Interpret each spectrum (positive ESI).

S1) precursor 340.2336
89.0602 (3), 103.0757 (15, C5H11O2+), 117.0912 (7, C6H13O2+), 131.0703 (100), 132.0736 (9), 152.1433 (5, C10H18N+), 169.0471 (7), 173.0808 (4), 189.1120 (4), 195.0626 (4), 323.2062 (7, C15H31O7+)
Result: C15H34NO7+; most likely C15H30O7 as [M+NH4]+. No structure assigned. Confidence 0.97. Observed at 2.9 min.
Structure candidates for C15H30O7 [M+NH4]+, most likely first: 0.16 CC(O)COC(C)COC(C)COC(C)COC(C)C(=O)O (in silico); 0.84 other

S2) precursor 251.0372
89.0602 (7), 109.0287 (22, C6H5O2+), 111.0443 (20, C6H7O2+), 121.0398 (28), 156.9954 (100, C6H5O3S+), 157.9987 (8), 158.9906 (3), 251.0370 (66, C12H11O4S+ precursor)
Result: Level 2: Bisphenol S | C12H10O4S | [M+H]+ | O=S(=O)(c1ccc(O)cc1)c1ccc(O)cc1. Observed at 3.0 min.

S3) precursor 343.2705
81.0704 (6, C6H9+), 86.0969 (13, C5H12N+), 87.0809 (10, C5H11O+), 89.0602 (12), 95.0860 (5, C7H11+), 104.1074 (100, C5H14NO+), 105.1106 (6), 123.1170 (8, C9H15+), 133.0860 (7), 137.0597 (9, C8H9O2+), 137.1325 (15, C10H17+), 139.1117 (5, C9H15O+), 163.0752 (11, C10H11O2+), 177.0909 (23, C11H13O2+), 180.1381 (6, C11H18NO+), 181.0494 (37), 182.0529 (5), 186.1236 (14, C8H16N3O2+), 191.0337 (5), 197.1647 (40, C11H21N2O+), 198.1680 (6), 203.1503 (9, C8H19N4O2+), 214.1913 (5, C11H24N3O+), 240.1706 (19, C12H22N3O2+), 315.0205 (8), 326.2436 (58, C17H32N3O3+), 327.2469 (15), 343.2698 (8, C17H35N4O3+ precursor)
Result: C17H35N4O3+ fits the precursor and fragments; [M+H]+ of C17H34N4O3. Structure not assigned. Observed at 2.7 min.

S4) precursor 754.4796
87.0446 (23, C4H7O2+), 89.0602 (100, C4H9O2+), 90.0635 (6), 103.0395 (3), 103.0757 (85, C5H11O2+), 104.0791 (5), 117.0912 (8, C6H13O2+), 131.0704 (5), 133.0860 (64), 134.0893 (6), 147.1015 (32, C7H15O3+), 148.1049 (3), 175.0966 (3), 177.1120 (19), 754.4813 (4, C33H72NO17+ precursor)
Result: C33H72NO17+; most likely C33H68O17 as [M+NH4]+. No structure assigned. Confidence 0.94. Observed at 2.9 min.
Structure candidates for C33H68O17 [M+NH4]+, most likely first: 0.48 COCCOCCOCCOCCOCCOCCOCCOCCOCCOCCOCCOCCOCCOCCOCCOCCO; 0.52 other

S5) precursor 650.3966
87.0446 (63, C4H7O2+), 88.0477 (3), 89.0602 (91, C4H9O2+), 90.0634 (4), 101.0601 (4), 103.0393 (100, C4H7O3+), 103.0756 (11, C5H11O2+), 104.0427 (5), 107.0706 (3), 117.0548 (13, C5H9O3+), 131.0703 (9), 133.0859 (64), 134.0892 (5), 147.0651 (11, C6H11O4+), 147.1014 (7, C7H15O3+), 175.0963 (4, C8H15O4+), 177.1121 (20), 191.0911 (4, C8H15O5+), 221.1384 (4), 235.1173 (4)
Result: C28H60NO15+; most likely C28H56O15 as [M+NH4]+. No structure assigned. Likely class: Carboxylic acids and derivatives. Confidence 0.97. Observed at 2.9 min.
Structure candidates for C28H56O15 [M+NH4]+, most likely first: 0.06 CCOC(=O)COCCOCCOCCOCCOCCOCCOCCOCCOCCOCCOCCOCCO (in silico); 0.04 COC(=O)CCOCCOCCOCCOCCOCCOCCOCCOCCOCCOCCOCCOCCO; 0.90 other

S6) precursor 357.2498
81.0704 (4, C6H9+), 89.0602 (7), 95.0859 (4, C7H11+), 100.0761 (66, C5H10NO+), 101.0600 (29, C5H9O2+), 101.0791 (4), 114.0915 (5, C6H12NO+), 118.0864 (100, C5H12NO2+), 119.0902 (6), 137.1324 (18, C10H17+), 180.1382 (8, C11H18NO+), 197.1647 (34, C11H21N2O+), 198.1681 (4), 214.1910 (3), 240.1704 (20, C12H22N3O2+), 241.1740 (3), 340.2226 (38, C17H30N3O4+), 341.2262 (10), 357.2481 (5, C17H33N4O4+ precursor)
Result: C17H33N4O4+; most likely C17H32N4O4 as [M+H]+. No structure assigned. Confidence 0.83. Observed at 2.8 min.

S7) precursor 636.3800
87.0446 (24, C4H7O2+), 89.0602 (79, C4H9O2+), 90.0635 (4), 103.0394 (100, C4H7O3+), 103.0756 (5, C5H11O2+), 104.0427 (5), 117.0548 (5, C5H9O3+), 131.0703 (8), 133.0860 (57), 134.0893 (5), 147.0652 (10, C6H11O4+), 175.0964 (5, C8H15O4+), 177.1121 (18), 191.0913 (5, C8H15O5+), 207.1228 (3), 235.1185 (5, C10H19O6+)
Result: C27H58NO15+; most likely C27H54O15 as [M+NH4]+. No structure assigned. Likely class: Carboxylic acids and derivatives. Confidence 1.00. Observed at 2.7 min.
Structure candidates for C27H54O15 [M+NH4]+, most likely first: 0.43 COC(=O)COCCOCCOCCOCCOCCOCCOCCOCCOCCOCCOCCOCCO; 0.13 O=C(O)CCOCCOCCOCCOCCOCCOCCOCCOCCOCCOCCOCCOCCO; 0.44 other

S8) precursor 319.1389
101.0601 (4, C5H9O2+), 111.0443 (10, C6H7O2+), 129.0547 (4), 131.0703 (7), 155.0702 (10, C8H11O3+), 173.0808 (100, C8H13O4+), 174.0841 (12)
Result: Ion formula C14H23O8+; adduct and structure open. May be an in-source fragment. Confidence 1.00. Observed at 2.9 min.

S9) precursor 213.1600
79.0548 (2), 81.0704 (2, C6H9+), 83.0861 (4, C6H11+), 93.0703 (4, C7H9+), 95.0860 (10, C7H11+), 96.0812 (2), 97.0652 (2, C6H9O+), 97.1016 (3, C7H13+), 107.0858 (9, C8H11+), 109.1015 (16, C8H13+), 110.1046 (2), 123.1170 (2), 125.0962 (4, C8H13O+), 133.1011 (1), 135.1168 (22, C10H15+), 136.1203 (3), 151.1118 (1), 152.1433 (45, C10H18N+), 153.1274 (16, C10H17O+), 153.1463 (6), 154.1213 (6), 170.1538 (14, C10H20NO+), 171.1571 (2), 195.1492 (20, C11H19N2O+), 196.1332 (4, C11H18NO2+), 196.1525 (3), 213.1597 (100, C11H21N2O2+ precursor)
Result: C11H21N2O2+; most likely C11H20N2O2 as [M+H]+. No structure assigned. Confidence 0.95. Observed at 2.9 min.
Structure candidates for C11H20N2O2 [M+H]+, most likely first: 0.26 4-methyl-5-(6-oxoheptyl)imidazolidin-2-one, CC(=O)CCCCCC1NC(=O)NC1C; 0.74 other

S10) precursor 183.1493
83.0497 (4, C5H7O+), 85.0653 (8, C5H9O+), 100.0761 (36, C5H10NO+), 127.1118 (5, C8H15O+), 156.1382 (100, C9H18NO+), 157.1417 (12), 183.1491 (15, C10H19N2O+ precursor)
Result: Ion formula C10H19N2O+; adduct and structure open. Confidence 1.00. Observed at 2.9 min.

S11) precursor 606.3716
87.0446 (69, C4H7O2+), 88.0479 (3), 89.0602 (89, C4H9O2+), 90.0635 (4), 101.0601 (3), 103.0393 (100, C4H7O3+), 103.0757 (10, C5H11O2+), 104.0426 (6), 117.0548 (14, C5H9O3+), 131.0703 (10), 133.0860 (60), 134.0893 (5), 147.0651 (11, C6H11O4+), 147.1015 (7, C7H15O3+), 163.0963 (3), 177.1120 (17), 191.0916 (4), 221.1380 (3), 235.1177 (4)
Result: C26H56NO14+; most likely C26H52O14 as [M+NH4]+. No structure assigned. Confidence 0.98. Observed at 2.8 min.
Structure candidates for C26H52O14 [M+NH4]+, most likely first: 0.11 CCOC(=O)COCCOCCOCCOCCOCCOCCOCCOCCOCCOCCOCCO (in silico); 0.06 COC(=O)CCOCCOCCOCCOCCOCCOCCOCCOCCOCCOCCOCCO; 0.83 other

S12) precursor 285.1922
81.0704 (10, C6H9+), 86.0606 (3), 95.0860 (7, C7H11+), 123.1170 (9, C9H15+), 127.1119 (5, C8H15O+), 137.1325 (47, C10H17+), 138.1359 (6), 180.1382 (42, C11H18NO+), 181.1417 (6), 184.1695 (100, C11H22NO+), 214.1912 (11, C11H24N3O+), 225.1597 (26, C12H21N2O2+), 226.1629 (4), 240.1706 (84, C12H22N3O2+), 241.1737 (14), 242.1867 (4, C12H24N3O2+), 268.1659 (7, C13H22N3O3+), 285.1920 (38, C13H25N4O3+ precursor)
Result: Formula C13H24N4O3 ([M+H]+), rings plus double bonds: 4. No structure assigned. Observed at 2.9 min.

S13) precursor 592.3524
87.0446 (19, C4H7O2+), 89.0602 (100, C4H9O2+), 90.0635 (5), 103.0393 (40, C4H7O3+), 103.0757 (37, C5H11O2+), 117.0549 (3), 131.0704 (7), 133.0860 (68), 134.0893 (5), 147.0651 (4, C6H11O4+), 147.1015 (19, C7H15O3+), 175.0964 (3), 177.1120 (18), 191.1276 (4)
Result: C25H54NO14+; most likely C25H50O14 as [M+NH4]+. No structure assigned. Likely class: Carboxylic acids and derivatives. Confidence 0.99. Observed at 2.7 min.
Structure candidates for C25H50O14 [M+NH4]+, most likely first: 0.18 COC(=O)COCCOCCOCCOCCOCCOCCOCCOCCOCCOCCOCCO; 0.82 other

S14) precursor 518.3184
87.0446 (82, C4H7O2+), 88.0480 (4), 89.0602 (86, C4H9O2+), 90.0636 (4), 99.0445 (3), 101.0602 (4), 103.0394 (100, C4H7O3+), 103.0757 (13, C5H11O2+), 104.0426 (5), 117.0549 (17, C5H9O3+), 131.0704 (8), 133.0860 (59), 134.0893 (4), 147.0652 (11, C6H11O4+), 147.1015 (9, C7H15O3+), 177.1121 (16), 191.0915 (4, C8H15O5+), 191.1276 (4, C9H19O4+), 235.1173 (4), 501.2920 (6, C22H45O12+)
Result: C22H48NO12+; most likely C22H44O12 as [M+NH4]+. No structure assigned. Confidence 0.91. Observed at 2.7 min.
Structure candidates for C22H44O12 [M+NH4]+, most likely first: 0.20 CCOC(=O)COCCOCCOCCOCCOCCOCCOCCOCCOCCO (in silico); 0.03 COC(=O)CCOCCOCCOCCOCCOCCOCCOCCOCCOCCO; 0.77 other

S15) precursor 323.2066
103.0757 (19, C5H11O2+), 115.0756 (13, C6H11O2+), 117.0912 (9, C6H13O2+), 131.0703 (100), 132.0736 (8)
Result: Ion formula C15H31O7+; adduct and structure open. Another ion of the same compound would help confirm this. Confidence 0.96. Observed at 2.9 min.

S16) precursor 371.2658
114.0554 (3), 114.0916 (77, C6H12NO+), 115.0756 (4, C6H11O2+), 115.0948 (5), 132.1020 (100, C6H14NO2+), 133.1055 (8), 137.1325 (12, C10H17+), 180.1382 (6, C11H18NO+), 197.1648 (33, C11H21N2O+), 198.1681 (5), 240.1705 (17, C12H22N3O2+), 354.2385 (35, C18H32N3O4+), 355.2415 (10), 371.2654 (3, C18H35N4O4+ precursor)
Result: C18H35N4O4+; most likely C18H34N4O4 as [M+H]+. No structure assigned. Confidence 0.72. Observed at 3.0 min.

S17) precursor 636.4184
87.0446 (18, C4H7O2+), 89.0602 (100, C4H9O2+), 90.0635 (6), 103.0394 (8, C4H7O3+), 103.0757 (9, C5H11O2+), 131.0704 (5), 133.0860 (68), 134.0893 (5), 147.1014 (8, C7H15O3+), 175.0966 (4), 177.1121 (19), 191.1278 (3)
Result: C28H62NO14+; most likely C28H58O14 as [M+NH4]+. No structure assigned. Confidence 0.92. Observed at 2.8 min.
Structure candidates for C28H58O14 [M+NH4]+, most likely first: 0.19 CCOCCOCCOCCOCCOCCOCCOCCOCCOCCOCCOCCOCCOCCO; 0.13 OCCOCCOCCOCCOCCOCCOCCCCOCCOCCOCCOCCOCCOCCO (in silico); 0.68 other

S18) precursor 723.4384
87.0446 (26, C4H7O2+), 89.0602 (100, C4H9O2+), 90.0634 (4), 103.0393 (37, C4H7O3+), 131.0704 (7), 133.0860 (61), 134.0893 (4), 147.0651 (4, C6H11O4+), 175.0964 (3), 177.1121 (15)
Result: [M+H]+ of C32H66O17: HO-PEG16-OH, OCCOCCOCCOCCOCCOCCOCCOCCOCCOCCOCCOCCOCCOCCOCCOCCO. Confidence 0.92. Observed at 2.7 min.
Structure candidates for C32H66O17 [M+H]+, most likely first: 0.92 HO-PEG16-OH, OCCOCCOCCOCCOCCOCCOCCOCCOCCOCCOCCOCCOCCOCCOCCOCCO; 0.08 other

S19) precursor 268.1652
81.0704 (23, C6H9+), 89.0350 (3), 95.0859 (24, C7H11+), 99.0444 (4, C5H7O2+), 101.0349 (6, C3H5N2O2+), 101.0600 (4, C5H9O2+), 107.0858 (3), 109.1015 (3), 121.1013 (4), 123.0806 (4, C8H11O+), 123.1169 (4), 125.0598 (9, C7H9O2+), 125.0962 (4), 137.1324 (100, C10H17+), 138.1357 (13), 149.0960 (4, C10H13O+), 152.1432 (8, C10H18N+), 167.1065 (4), 180.1381 (31, C11H18NO+), 181.1415 (4), 191.1064 (6, C12H15O2+), 209.1170 (28, C12H17O3+), 210.1204 (7), 225.1596 (9, C12H21N2O2+), 249.1481 (6), 268.1631 (6, C13H22N3O3+ precursor)
Result: Precursor ion composition C13H22N3O3+; no structure assigned. Observed at 2.7 min.

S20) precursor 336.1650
111.0443 (5, C6H7O2+), 131.0703 (10), 155.0701 (6, C8H11O3+), 173.0807 (100, C8H13O4+), 174.0840 (11)
Result: C14H26NO8+; most likely C14H22O8 as [M+NH4]+. No structure assigned. Confidence 0.96. Observed at 2.9 min.
Structure candidates for C14H22O8 [M+NH4]+, most likely first: 0.13 6-[2-(5-carboxypentanoyloxy)ethoxy]-6-oxohexanoic acid, O=C(O)CCCCC(=O)OCCOC(=O)CCCCC(=O)O; 0.03 CC(OC(=O)CCCCC(=O)O)OC(=O)CCCCC(=O)O (in silico); 0.84 other

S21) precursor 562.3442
87.0446 (76, C4H7O2+), 88.0479 (3), 89.0602 (86, C4H9O2+), 90.0636 (4), 101.0601 (3), 103.0394 (100, C4H7O3+), 103.0757 (12, C5H11O2+), 104.0426 (5), 107.0705 (3), 117.0548 (16, C5H9O3+), 131.0704 (9), 133.0860 (63), 134.0893 (4), 147.0652 (12, C6H11O4+), 147.1015 (8, C7H15O3+), 161.0808 (3), 163.0965 (3), 167.0702 (4), 175.0966 (3), 177.1121 (16), 191.0914 (5, C8H15O5+), 191.1277 (4), 235.1174 (5, C10H19O6+), 545.3190 (3)
Result: C24H52NO13+; most likely C24H48O13 as [M+NH4]+. No structure assigned. Confidence 0.98. Observed at 2.7 min.
Structure candidates for C24H48O13 [M+NH4]+, most likely first: 0.19 CCOC(=O)COCCOCCOCCOCCOCCOCCOCCOCCOCCOCCO (in silico); 0.03 COC(=O)CCOCCOCCOCCOCCOCCOCCOCCOCCOCCOCCO; 0.78 other

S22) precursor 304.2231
81.0705 (6, C6H9+), 83.0861 (83, C6H11+), 84.0894 (7), 89.0602 (5), 97.0652 (4, C6H9O+), 98.0968 (6, C6H12N+), 100.1124 (7, C6H14N+), 101.0601 (6, C5H9O2+), 101.0965 (44, C6H13O+), 119.1069 (57, C6H15O2+), 120.1101 (5), 125.0962 (5, C8H13O+), 126.0915 (12, C7H12NO+), 131.0704 (10), 143.1179 (100, C7H15N2O+), 144.1216 (8), 155.1065 (4, C9H15O2+), 186.1236 (88, C8H16N3O2+), 187.1269 (9), 189.1120 (5, C9H17O4+), 196.1332 (18, C11H18NO2+), 214.1436 (33, C11H20NO3+), 215.1467 (5), 243.2065 (14, C13H27N2O2+), 261.2171 (6, C13H29N2O3+), 287.1960 (36, C14H27N2O4+), 288.1988 (7), 304.2221 (11, C14H30N3O4+ precursor)
Result: C14H30N3O4+; most likely C14H29N3O4 as [M+H]+. No structure assigned. Confidence 0.88. Observed at 2.8 min.

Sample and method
Listed for the study as a whole: Homo sapiens, environmental samples
Mass spectrometer: Orbitrap (Q-Exactive)
Preparation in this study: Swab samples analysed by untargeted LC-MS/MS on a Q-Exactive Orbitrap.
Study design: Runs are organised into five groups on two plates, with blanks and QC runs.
Material: swab
